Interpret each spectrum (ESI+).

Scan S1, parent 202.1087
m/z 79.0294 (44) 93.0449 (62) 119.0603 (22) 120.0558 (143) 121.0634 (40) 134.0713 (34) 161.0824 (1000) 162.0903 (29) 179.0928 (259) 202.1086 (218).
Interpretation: Assigned ions: 161.0824 C8H9N4+, 120.0558 C6H6N3+. Ion formula C10H12N5+; adduct and structure open. Confidence 1.00. Eluted at 11.7 min.

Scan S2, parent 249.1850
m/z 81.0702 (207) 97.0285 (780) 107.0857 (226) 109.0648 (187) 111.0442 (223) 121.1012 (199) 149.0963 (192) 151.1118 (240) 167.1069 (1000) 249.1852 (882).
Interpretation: Fragments: 167.1069 C10H15O2+, 97.0285 C5H5O2+. Ion formula probably C16H25O2+. Confidence 0.84. Eluted at 10.5 min.

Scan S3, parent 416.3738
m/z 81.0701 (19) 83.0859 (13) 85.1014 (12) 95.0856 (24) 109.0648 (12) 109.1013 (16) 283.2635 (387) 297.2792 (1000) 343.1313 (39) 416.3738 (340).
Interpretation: Main product ions: 297.2792 C19H37O2+, 283.2635 C18H35O2+. Ion formula C24H50NO4+; adduct and structure open. Class: Fatty Acyls. Confidence 0.98. Eluted at 10.2 min.

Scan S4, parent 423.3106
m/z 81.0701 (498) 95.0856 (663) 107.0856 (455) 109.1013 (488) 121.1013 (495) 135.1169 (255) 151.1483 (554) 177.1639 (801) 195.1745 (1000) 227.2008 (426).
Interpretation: Peaks explained: 195.1745 C13H23O+, 177.1639 C13H21+, 95.0856 C7H11+. Ion formula C25H43O5+; adduct and structure open. Confidence 0.99. Eluted at 10.6 min.

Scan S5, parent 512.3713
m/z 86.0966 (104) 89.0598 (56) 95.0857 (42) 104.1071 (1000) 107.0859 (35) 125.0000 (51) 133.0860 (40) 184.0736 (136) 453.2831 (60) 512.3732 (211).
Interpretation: Fragment formulas: 184.0736 C5H15NO4P+, 104.1071 C5H14NO+, 86.0966 C5H12N+. Ion C25H55NO7P+, likely [M+H]+ of C25H54NO7P; structure open. Confidence 0.92. Eluted at 10.0 min.
Chance of each structure for C25H54NO7P [M+H]+: 1-O-(2-methoxyhexadecyl)-glycerol-3-phosphocholine, CCCCCCCCCCCCCCC(COCC(O)COP(=O)([O-])OCC[N+](C)(C)C)OC 0.24; something else 0.76

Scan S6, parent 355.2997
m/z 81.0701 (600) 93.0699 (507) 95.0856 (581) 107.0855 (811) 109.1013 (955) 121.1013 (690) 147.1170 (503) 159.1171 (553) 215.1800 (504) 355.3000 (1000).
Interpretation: Fragment formulas: 121.1013 C9H13+, 109.1013 C8H13+, 107.0855 C8H11+, 81.0701 C6H9+. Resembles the [M+H-H2O]+ spectrum of 24-oxocholesterol (LMST01010133) (CC(C)C(=O)CCC(C)C1CCC2C3CC=C4CC(O)CCC4(C)C3CCC12C, m/z 383.3308); the precursor differs by -C2H4. 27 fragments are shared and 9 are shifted. Ion formula C25H39O+. The link is tentative. Eluted at 11.1 min.

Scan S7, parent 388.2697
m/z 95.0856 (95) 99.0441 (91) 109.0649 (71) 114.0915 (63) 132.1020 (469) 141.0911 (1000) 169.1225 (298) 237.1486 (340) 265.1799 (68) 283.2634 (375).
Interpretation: Ion formula C20H38NO6+; adduct and structure open. Confidence 0.96. Eluted at 9.9 min.

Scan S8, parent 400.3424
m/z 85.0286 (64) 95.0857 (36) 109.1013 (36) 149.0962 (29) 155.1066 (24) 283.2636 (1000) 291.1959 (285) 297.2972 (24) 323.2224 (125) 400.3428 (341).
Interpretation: Assigned ions: 283.2636 C18H35O2+, 85.0286 C4H5O2+. Ion formula C23H46NO4+; adduct and structure open. Confidence 0.93. Eluted at 10.1 min.

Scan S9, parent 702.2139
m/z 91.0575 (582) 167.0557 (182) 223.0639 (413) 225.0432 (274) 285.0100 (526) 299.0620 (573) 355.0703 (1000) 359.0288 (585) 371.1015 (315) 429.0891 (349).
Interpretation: Unknown. Eluted at 11.6 min.

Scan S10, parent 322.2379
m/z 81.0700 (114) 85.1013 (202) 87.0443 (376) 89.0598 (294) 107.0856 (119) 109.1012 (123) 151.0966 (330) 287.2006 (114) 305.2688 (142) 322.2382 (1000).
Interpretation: Fragments: 287.2006 C19H27O2+, 109.1012 C8H13+, 107.0856 C8H11+, 87.0443 C4H7O2+, 85.1013 C6H13+, 81.0700 C6H9+. Ion C19H32NO3+, likely [M+NH4]+ of C19H28O3; structure open. Confidence 0.94. Eluted at 10.3 min.

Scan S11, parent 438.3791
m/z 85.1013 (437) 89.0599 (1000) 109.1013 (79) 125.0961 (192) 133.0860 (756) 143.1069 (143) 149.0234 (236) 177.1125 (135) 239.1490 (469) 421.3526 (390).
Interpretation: Peaks explained: 421.3526 C23H49O6+, 239.1490 C10H23O6+, 143.1069 C8H15O2+, 125.0961 C8H13O+, 109.1013 C8H13+, 85.1013 C6H13+. Ion C23H52NO6+, likely [M+NH4]+ of C23H48O6; structure open. Class: Organooxygen compounds. Confidence 0.95. Eluted at 10.7 min.
Chance of each structure for C23H48O6 [M+NH4]+: 2-[2-[2-[2-(2-tridecoxyethoxy)ethoxy]ethoxy]ethoxy]ethanol, CCCCCCCCCCCCCOCCOCCOCCOCCOCCO 0.30; something else 0.70

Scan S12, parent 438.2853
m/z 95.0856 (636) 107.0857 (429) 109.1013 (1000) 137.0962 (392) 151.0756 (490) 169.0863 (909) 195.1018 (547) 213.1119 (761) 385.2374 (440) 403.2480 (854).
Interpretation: Fragment formulas: 169.0863 C9H13O3+, 109.1013 C8H13+. Ion formula C24H40NO6+; adduct and structure open. Confidence 1.00. Eluted at 10.4 min.

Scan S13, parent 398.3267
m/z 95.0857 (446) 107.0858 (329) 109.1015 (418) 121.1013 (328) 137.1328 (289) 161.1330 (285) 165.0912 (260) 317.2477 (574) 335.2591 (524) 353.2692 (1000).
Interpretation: Peaks explained: 353.2692 C21H37O4+, 335.2591 C21H35O3+, 317.2477 C21H33O2+, 95.0857 C7H11+. Ion formula C23H44NO4+; adduct and structure open. Confidence 0.96. Eluted at 10.6 min.

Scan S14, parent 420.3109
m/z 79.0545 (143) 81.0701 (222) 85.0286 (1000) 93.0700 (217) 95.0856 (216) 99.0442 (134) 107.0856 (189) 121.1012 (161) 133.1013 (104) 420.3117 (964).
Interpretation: Main product ions: 121.1012 C9H13+, 107.0856 C8H11+, 95.0856 C7H11+, 93.0700 C7H9+, 85.0286 C4H5O2+, 81.0701 C6H9+. Ion formula C25H42NO4+; adduct and structure open. Confidence 1.00. Eluted at 9.4 min.

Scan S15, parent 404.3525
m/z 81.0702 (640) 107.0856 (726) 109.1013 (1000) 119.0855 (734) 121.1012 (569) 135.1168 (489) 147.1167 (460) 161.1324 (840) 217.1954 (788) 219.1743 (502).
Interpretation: Fragment formulas: 217.1954 C16H25+, 161.1324 C12H17+, 109.1013 C8H13+. Ion formula C26H46NO2+; adduct and structure open. Confidence 0.99. Eluted at 11.6 min.

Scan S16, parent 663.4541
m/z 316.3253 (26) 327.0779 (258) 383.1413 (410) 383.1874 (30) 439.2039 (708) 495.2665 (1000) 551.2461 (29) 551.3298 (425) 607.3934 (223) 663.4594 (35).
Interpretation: Assigned ions: 495.2665 C30H40O4P+, 439.2039 C26H32O4P+. Ion formula C42H64O4P+; adduct and structure open. Confidence 0.99. Eluted at 11.7 min.

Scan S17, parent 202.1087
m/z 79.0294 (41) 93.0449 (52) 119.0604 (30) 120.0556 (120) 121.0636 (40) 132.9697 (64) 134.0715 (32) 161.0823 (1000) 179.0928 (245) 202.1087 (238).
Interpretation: Ion formula C10H12N5+; adduct and structure open. Confidence 0.99. Eluted at 12.5 min.

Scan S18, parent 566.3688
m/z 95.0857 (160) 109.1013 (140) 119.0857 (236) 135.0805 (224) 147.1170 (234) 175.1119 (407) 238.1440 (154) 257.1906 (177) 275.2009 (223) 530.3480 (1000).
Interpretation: Peaks explained: 530.3480 C31H48NO6+, 275.2009 C18H27O2+, 175.1119 C12H15O+, 147.1170 C11H15+, 135.0805 C9H11O+, 119.0857 C9H11+. Ion formula C31H52NO8+; adduct and structure open. Confidence 0.96. Eluted at 9.5 min.

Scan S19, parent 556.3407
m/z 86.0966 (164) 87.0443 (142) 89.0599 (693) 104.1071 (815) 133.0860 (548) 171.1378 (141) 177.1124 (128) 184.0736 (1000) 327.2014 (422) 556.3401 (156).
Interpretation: Peaks explained: 184.0736 C5H15NO4P+, 104.1071 C5H14NO+, 87.0443 C4H7O2+, 86.0966 C5H12N+. Lipid: LPC 21:5 (C29H50NO7P, [M+H]+). Eluted at 9.8 min.

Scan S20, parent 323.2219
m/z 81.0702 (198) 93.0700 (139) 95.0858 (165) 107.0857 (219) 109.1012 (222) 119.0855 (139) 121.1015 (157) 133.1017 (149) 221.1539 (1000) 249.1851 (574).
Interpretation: Assigned ions: 249.1851 C16H25O2+, 221.1539 C14H21O2+, 109.1012 C8H13+, 107.0857 C8H11+, 95.0858 C7H11+, 81.0702 C6H9+. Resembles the [M+H-H2O]+ spectrum of Walleminone (C=C1CC(O)C(O)C(C)C(=O)CC2C1CC2(C)C, m/z 235.1693); the precursor differs by +C4H8O2. 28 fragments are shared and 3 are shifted. Ion formula C19H31O4+. The scaffold is a hypothesis. Eluted at 10.3 min.

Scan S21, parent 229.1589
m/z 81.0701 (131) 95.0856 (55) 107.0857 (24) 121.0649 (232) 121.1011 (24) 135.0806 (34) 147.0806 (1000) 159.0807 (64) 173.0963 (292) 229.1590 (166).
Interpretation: Ion formula C16H21O+; adduct and structure open. Confidence 1.00. Eluted at 10.0 min.

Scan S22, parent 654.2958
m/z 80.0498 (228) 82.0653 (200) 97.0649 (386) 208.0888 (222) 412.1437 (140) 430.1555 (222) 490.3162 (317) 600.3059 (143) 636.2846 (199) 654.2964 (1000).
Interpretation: Main product ions: 636.2846 C37H42F3NO3P+, 97.0649 C6H9O+, 82.0653 C5H8N+. Best formula C37H43F3NO4P as [M+H]+; not identified further. Eluted at 9.6 min.

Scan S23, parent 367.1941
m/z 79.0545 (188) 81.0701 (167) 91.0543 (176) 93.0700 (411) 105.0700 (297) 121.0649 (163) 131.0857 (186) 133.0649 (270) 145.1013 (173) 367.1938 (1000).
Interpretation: Assigned ions: 133.0649 C9H9O+, 131.0857 C10H11+, 105.0700 C8H9+, 93.0700 C7H9+, 91.0543 C7H7+, 79.0545 C6H7+. Level 4: C20H31O4S+. Eluted at 9.0 min.

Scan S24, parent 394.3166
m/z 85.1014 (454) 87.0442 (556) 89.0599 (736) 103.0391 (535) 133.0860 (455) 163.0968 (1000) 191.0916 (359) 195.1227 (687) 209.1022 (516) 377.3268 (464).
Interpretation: Ion formula C20H44NO6+; adduct and structure open. Confidence 0.99. Eluted at 10.7 min.

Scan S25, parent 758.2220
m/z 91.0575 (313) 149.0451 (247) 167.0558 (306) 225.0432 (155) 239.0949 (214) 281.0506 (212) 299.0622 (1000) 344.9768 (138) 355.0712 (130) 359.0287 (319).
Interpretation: Unknown. Eluted at 12.2 min.

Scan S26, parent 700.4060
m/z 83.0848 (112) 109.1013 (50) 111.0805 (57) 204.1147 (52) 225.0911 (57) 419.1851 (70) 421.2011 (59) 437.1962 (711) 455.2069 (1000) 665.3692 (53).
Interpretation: Assigned ions: 455.2069 C26H31O7+, 437.1962 C26H29O6+. Ion C39H58NO10+, likely [M+NH4]+ of C39H54O10; structure open. Confidence 0.91. Eluted at 10.3 min.

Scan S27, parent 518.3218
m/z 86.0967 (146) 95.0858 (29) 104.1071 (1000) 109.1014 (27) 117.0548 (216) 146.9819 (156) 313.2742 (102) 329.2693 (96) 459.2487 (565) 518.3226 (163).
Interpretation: Neutral losses: C3H9N (trimethylamine) to 459.2487. Marker ions: 104.1071 choline. [M+Na]+ of C24H50NO7P. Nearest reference: LPC 16:0; the fit is partial. Belongs to lysophosphatidylcholine. Eluted at 10.1 min.

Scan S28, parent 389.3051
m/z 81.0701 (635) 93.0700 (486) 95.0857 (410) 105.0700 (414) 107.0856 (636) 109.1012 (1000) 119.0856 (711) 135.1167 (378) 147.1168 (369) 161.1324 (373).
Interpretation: Ion C25H41O3+, likely [M+H]+ of C25H40O3; structure open. Confidence 0.71. Eluted at 10.8 min.

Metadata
Source given for the study: Ocean Environmental Samples
Acquired on: Q Exactive
Method: Q Exactive
Project: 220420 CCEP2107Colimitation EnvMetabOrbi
